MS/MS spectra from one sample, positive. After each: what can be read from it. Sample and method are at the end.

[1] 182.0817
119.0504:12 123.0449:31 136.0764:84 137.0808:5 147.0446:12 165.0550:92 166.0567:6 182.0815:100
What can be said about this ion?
C9H11NO3, seen as [M+H]+. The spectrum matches Tyrosine, NC(Cc1ccc(O)cc1)C(=O)O (MSI level 2). It comes off at 21 s.
Fragment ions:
- m/z 182.0815 precursor
- m/z 165.0550 C9H9O3+ (NH3 lost)
- m/z 147.0446 C9H7O2+ (H2O + NH3 lost)
- m/z 136.0764 C8H10NO+ (CH2O2 lost)
- m/z 123.0449 C7H7O2+ (C2H5NO lost)

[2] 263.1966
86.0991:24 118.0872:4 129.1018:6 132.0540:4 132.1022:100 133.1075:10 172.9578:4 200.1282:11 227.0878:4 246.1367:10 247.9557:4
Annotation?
Ion formula C12H27N2O4+; adduct and structure open. (p = 1.00). It comes off at 33 s.
Fragment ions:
- m/z 200.1282 C10H18NO3+ (C2H9NO lost)
- m/z 132.1022 C6H14NO2+ (C6H13NO2 lost)
- m/z 129.1018 C6H13N2O+ (C6H14O3 lost)

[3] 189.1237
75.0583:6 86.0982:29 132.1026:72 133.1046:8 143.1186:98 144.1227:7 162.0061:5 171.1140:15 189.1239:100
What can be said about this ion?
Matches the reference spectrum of Gly-Leu. Formula C8H16N2O3, ion [M+H]+, structure CC(C)CC(N=C(O)CN)C(=O)O. Regioisomers cannot be ruled out by MS2. It comes off at 84 s.
Fragment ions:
- m/z 189.1239 precursor
- m/z 143.1186 C7H15N2O+ (CH2O2 lost)
- m/z 132.1026 C6H14NO2+ (C2H3NO lost)

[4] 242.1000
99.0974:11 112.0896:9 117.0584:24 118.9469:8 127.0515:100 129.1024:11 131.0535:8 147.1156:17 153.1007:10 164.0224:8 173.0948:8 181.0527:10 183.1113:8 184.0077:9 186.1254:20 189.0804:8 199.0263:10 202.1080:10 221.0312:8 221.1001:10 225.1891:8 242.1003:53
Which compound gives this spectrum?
Ion formula C9H17NNaO5+; adduct and structure open. Another ion of the same compound would help confirm this. (p = 0.98). It comes off at 99 s.
Fragment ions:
- m/z 242.1003 precursor
- m/z 202.1080 C9H16NO4+ (HNaO lost)

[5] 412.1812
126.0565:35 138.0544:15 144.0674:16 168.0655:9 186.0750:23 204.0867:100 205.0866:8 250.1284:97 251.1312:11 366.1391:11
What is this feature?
C16H30NO11+; most likely C16H29NO11 as [M+H]+. No structure assigned. (p = 0.99). It comes off at 100 s.
Fragment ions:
- m/z 366.1391 C14H24NO10+ (C2H6O lost)
- m/z 250.1284 C10H20NO6+ (C6H10O5 lost)
- m/z 205.0866 C12H13O3+
- m/z 204.0867 C8H14NO5+
- m/z 186.0750 C8H12NO4+
- m/z 168.0655 C8H10NO3+
- m/z 138.0544 C7H8NO2+
Ranked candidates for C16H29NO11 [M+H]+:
- 0.16 CCOC1OC(CO)C(O)C(OC2OC(CO)C(O)C(O)C2O)C1NC(C)=O (in silico)
- 0.03 CCOC1OC(CO)C(O)C(OC2OC(CO)C(O)C(O)C2NC(C)=O)C1O
- 0.81 none of these

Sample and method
Sample origin: Mus musculus
Acquired on: maXis
Study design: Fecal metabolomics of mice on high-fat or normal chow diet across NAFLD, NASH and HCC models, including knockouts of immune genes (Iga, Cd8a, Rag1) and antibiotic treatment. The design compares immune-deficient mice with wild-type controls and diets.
Extract: ethanol-water (9:1)
Strain: C57Bl/6
Treatment: high-fat diet
Time: 11 months
Genotype: Cd8a knockout
Method: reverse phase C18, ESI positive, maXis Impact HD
Health: Colon, NASH, obese, CD8KO
Antibiotics: none
Material: feces
Data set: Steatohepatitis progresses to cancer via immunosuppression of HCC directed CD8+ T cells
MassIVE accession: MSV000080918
